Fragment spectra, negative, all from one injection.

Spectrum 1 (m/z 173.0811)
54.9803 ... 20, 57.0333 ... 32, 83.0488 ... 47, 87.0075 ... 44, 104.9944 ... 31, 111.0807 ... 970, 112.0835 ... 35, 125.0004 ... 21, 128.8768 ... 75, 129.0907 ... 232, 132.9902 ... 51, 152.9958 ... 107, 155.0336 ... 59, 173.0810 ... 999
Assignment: Ion C8H13O4-, likely [M-H]- of C8H14O4; structure open. RT = 8.5 min CE 30.
Structure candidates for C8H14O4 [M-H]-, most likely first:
- Suberic acid, O=C(O)CCCCCCC(=O)O 23%
- something else 77%
Annotated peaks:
- m/z 173.0810 precursor
- m/z 129.0907 C7H13O2- (loss of CO2)
- m/z 111.0807 C7H11O- (loss of CH2O3)
- m/z 87.0075 C3H3O3- (loss of C5H10O)
- m/z 83.0488 C5H7O- (loss of C3H6O3)

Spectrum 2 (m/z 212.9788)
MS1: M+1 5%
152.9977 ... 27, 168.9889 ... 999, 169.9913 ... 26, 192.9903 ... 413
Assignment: PFBA, O=C(O)C(F)(F)C(F)(F)C(F)(F)F; C4HF7O2, [M-H]-. No standard was run. RT = 8.6 min CE 30.
Structure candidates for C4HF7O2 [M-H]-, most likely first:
- PFBA, O=C(O)C(F)(F)C(F)(F)C(F)(F)F 95%
- something else 5%
Annotated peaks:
- m/z 168.9889 C3F7- (loss of CO2)

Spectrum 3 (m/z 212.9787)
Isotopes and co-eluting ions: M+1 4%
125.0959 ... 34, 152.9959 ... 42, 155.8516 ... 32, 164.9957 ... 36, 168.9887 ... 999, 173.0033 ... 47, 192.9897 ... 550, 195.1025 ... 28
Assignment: PFBA, O=C(O)C(F)(F)C(F)(F)C(F)(F)F; C4HF7O2, [M-H]-. No standard was run. RT = 8.8 min CE 30.
Structure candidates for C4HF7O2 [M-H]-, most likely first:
- PFBA, O=C(O)C(F)(F)C(F)(F)C(F)(F)F 95%
- something else 5%
Annotated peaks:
- m/z 168.9887 C3F7- (loss of CO2)

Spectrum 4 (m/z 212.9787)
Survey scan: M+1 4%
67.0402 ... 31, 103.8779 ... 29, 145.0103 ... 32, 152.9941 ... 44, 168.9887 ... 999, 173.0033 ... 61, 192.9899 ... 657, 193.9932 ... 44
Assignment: PFBA, O=C(O)C(F)(F)C(F)(F)C(F)(F)F; C4HF7O2, [M-H]-. No standard was run. RT = 9.0 min CE 30.
Structure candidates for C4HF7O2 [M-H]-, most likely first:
- PFBA, O=C(O)C(F)(F)C(F)(F)C(F)(F)F 94%
- something else 6%
Annotated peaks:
- m/z 168.9887 C3F7- (loss of CO2)

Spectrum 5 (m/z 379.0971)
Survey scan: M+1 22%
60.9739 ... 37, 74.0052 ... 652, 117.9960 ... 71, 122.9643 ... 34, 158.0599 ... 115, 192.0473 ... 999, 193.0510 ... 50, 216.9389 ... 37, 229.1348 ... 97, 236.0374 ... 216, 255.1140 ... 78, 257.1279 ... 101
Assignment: Ion C17H19N2O6S-, likely [M-H]- of C17H20N2O6S; structure open. RT = 9.1 min CE 30.
Structure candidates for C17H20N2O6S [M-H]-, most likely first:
- CC1(C)SC(C(NC(=O)Cc2ccccc2)C(=O)O)N(C=O)C1C(=O)O 16%
- CC1(C)SC2C(NC(=O)C(C(=O)O)c3ccccc3)C(O)N2C1C(=O)O 12%
- CC1(C)SC(C(C=O)NC(=O)C(C(=O)O)c2ccccc2)NC1C(=O)O 5%
- CC1(NC(=O)Cc2ccccc2)SC(C)(C)C(C(=O)O)(C(=O)O)N1C=O 5%
- something else 62%
Annotated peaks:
- m/z 257.1279 C15H17N2O2-
- m/z 236.0374 C11H10NO3S-
- m/z 192.0473 C10H10NOS-
- m/z 158.0599 C10H8NO-
- m/z 117.9960 C3H4NO2S-

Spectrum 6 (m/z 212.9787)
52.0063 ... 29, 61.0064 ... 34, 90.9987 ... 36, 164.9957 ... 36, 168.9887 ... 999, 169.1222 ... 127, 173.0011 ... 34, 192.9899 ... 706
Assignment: PFBA, O=C(O)C(F)(F)C(F)(F)C(F)(F)F; C4HF7O2, [M-H]-. No standard was run. RT = 9.1 min CE 30.
Structure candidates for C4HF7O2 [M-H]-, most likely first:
- PFBA, O=C(O)C(F)(F)C(F)(F)C(F)(F)F 94%
- something else 6%
Annotated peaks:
- m/z 168.9887 C3F7- (loss of CO2)

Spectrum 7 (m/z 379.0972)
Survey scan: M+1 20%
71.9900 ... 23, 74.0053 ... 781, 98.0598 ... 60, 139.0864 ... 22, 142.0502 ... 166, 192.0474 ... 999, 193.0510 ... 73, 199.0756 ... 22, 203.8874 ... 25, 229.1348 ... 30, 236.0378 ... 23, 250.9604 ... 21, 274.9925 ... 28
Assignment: Ion C17H19N2O6S-, likely [M-H]- of C17H20N2O6S; structure open. RT = 9.5 min CE 30.
Structure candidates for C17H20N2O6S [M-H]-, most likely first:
- CC1(C)SC(C(NC(=O)Cc2ccccc2)C(=O)O)N(C=O)C1C(=O)O 17%
- CC1(C)SC2C(NC(=O)C(C(=O)O)c3ccccc3)C(O)N2C1C(=O)O 12%
- CC1(C)SC(C(C=O)NC(=O)C(C(=O)O)c2ccccc2)NC1C(=O)O 5%
- CC1(NC(=O)Cc2ccccc2)SC(C)(C)C(C(=O)O)(C(=O)O)N1C=O 5%
- something else 61%
Annotated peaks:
- m/z 192.0474 C10H10NOS-
- m/z 142.0502 C6H8NO3-
- m/z 98.0598 C5H8NO-

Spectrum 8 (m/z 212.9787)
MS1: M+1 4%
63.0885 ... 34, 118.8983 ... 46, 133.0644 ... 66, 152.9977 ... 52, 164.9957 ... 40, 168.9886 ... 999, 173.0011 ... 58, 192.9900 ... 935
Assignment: PFBA, O=C(O)C(F)(F)C(F)(F)C(F)(F)F; C4HF7O2, [M-H]-. No standard was run. RT = 9.6 min CE 30.
Structure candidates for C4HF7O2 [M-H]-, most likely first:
- PFBA, O=C(O)C(F)(F)C(F)(F)C(F)(F)F 94%
- something else 6%
Annotated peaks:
- m/z 168.9886 C3F7- (loss of CO2)

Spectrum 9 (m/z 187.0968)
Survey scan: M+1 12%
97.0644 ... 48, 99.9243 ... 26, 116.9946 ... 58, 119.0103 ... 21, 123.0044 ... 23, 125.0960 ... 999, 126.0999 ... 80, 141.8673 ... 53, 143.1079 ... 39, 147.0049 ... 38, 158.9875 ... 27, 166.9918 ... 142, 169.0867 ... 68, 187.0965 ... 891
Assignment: Ion C9H15O4-, likely [M-H]- of C9H16O4; structure open. RT = 9.8 min CE 30.
Structure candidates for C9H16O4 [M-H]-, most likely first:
- Azelaic acid, O=C(O)CCCCCCCC(=O)O 32%
- Aspinonene, CC(O)C=CC(O)(CO)C1OC1C 3%
- something else 65%
Annotated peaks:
- m/z 187.0965 precursor
- m/z 169.0867 C9H13O3- (loss of H2O)
- m/z 125.0960 C8H13O- (loss of CH2O3)
- m/z 97.0644 C6H9O- (loss of C3H6O3)

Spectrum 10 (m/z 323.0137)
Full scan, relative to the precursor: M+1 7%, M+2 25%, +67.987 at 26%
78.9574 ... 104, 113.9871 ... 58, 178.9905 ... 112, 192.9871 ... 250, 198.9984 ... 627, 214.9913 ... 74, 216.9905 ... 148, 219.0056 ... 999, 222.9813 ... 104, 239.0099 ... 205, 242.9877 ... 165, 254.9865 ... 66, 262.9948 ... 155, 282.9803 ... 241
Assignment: Formula only (level 4): ion C8H11F3O8P-; adduct uncertain. RT = 10.9 min CE 30.
Annotated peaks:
- m/z 282.9803 C5H7F3O8P- (loss of C3H4)
- m/z 242.9877 C3H7F3O7P- (loss of C5H4O)
- m/z 239.0099 C7H9FO6P- (loss of CH2F2O2)
- m/z 222.9813 C3H6F2O7P-
- m/z 198.9984 C2H7F3O5P-
- m/z 192.9871 C3H5F3O4P-

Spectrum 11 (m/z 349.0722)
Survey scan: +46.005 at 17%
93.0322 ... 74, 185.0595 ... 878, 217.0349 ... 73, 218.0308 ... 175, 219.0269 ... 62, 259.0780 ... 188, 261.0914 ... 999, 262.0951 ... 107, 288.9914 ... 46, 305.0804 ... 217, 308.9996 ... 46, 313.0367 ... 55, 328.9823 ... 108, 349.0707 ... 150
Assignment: Ion C20H13O6-, likely [M-H]- of C20H14O6; structure open. Class: Benzene and substituted derivatives. RT = 14.7 min CE 30.
Structure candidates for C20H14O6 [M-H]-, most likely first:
- 4-[4-(4-carboxyphenoxy)phenoxy]benzoic acid, O=C(O)c1ccc(Oc2ccc(Oc3ccc(C(=O)O)cc3)cc2)cc1 8%
- 4-[3-(4-carboxyphenoxy)phenoxy]benzoic acid, O=C(O)c1ccc(Oc2cccc(Oc3ccc(C(=O)O)cc3)c2)cc1 5%
- something else 87%
Annotated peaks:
- m/z 349.0707 precursor
- m/z 305.0804 C19H13O4- (loss of CO2)
- m/z 261.0914 C18H13O2- (loss of C2O4)
- m/z 185.0595 C12H9O2-

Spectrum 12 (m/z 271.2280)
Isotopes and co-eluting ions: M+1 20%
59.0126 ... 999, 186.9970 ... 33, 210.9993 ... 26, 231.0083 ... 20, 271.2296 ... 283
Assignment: Ion formula C16H31O3-; adduct and structure open. Class: Fatty Acyls. RT = 17.3 min CE 30.
Annotated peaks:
- m/z 59.0126 C2H3O2-

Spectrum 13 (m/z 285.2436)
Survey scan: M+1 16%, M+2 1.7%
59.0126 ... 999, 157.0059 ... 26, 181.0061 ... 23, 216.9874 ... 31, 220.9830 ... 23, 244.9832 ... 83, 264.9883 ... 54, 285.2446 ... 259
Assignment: Ion formula C17H33O3-; adduct and structure open. Class: Fatty Acyls. RT = 17.8 min CE 30.
Annotated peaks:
- m/z 285.2446 precursor
- m/z 59.0126 C2H3O2-

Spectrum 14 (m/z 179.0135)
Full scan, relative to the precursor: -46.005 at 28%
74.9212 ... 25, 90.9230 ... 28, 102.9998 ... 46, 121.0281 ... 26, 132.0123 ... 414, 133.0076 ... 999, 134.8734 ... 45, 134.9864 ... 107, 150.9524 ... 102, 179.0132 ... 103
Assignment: The ion is best explained as C4H7N2O4S-. RT = 18.9 min CE 30.
Annotated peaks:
- m/z 179.0132 precursor
- m/z 134.9864 C2H3N2O3S- (loss of C2H4O)
- m/z 133.0076 C3H5N2O2S- (loss of CH2O2)

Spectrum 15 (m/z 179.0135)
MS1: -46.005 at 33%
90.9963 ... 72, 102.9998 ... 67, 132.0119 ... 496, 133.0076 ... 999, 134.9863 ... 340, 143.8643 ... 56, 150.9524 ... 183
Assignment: Level 4: C4H7N2O4S-. RT = 19.1 min CE 30.
Annotated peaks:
- m/z 134.9863 C2H3N2O3S- (loss of C2H4O)
- m/z 133.0076 C3H5N2O2S- (loss of CH2O2)

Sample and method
Sample origin: Homo sapiens
MS platform: Agilent 6545 QTOF
Material: breast cancer cells
Strain: MDA-MB-231
Extract: 80% methanol
Genotype: KDM2B knockdown (shKDM2B)
This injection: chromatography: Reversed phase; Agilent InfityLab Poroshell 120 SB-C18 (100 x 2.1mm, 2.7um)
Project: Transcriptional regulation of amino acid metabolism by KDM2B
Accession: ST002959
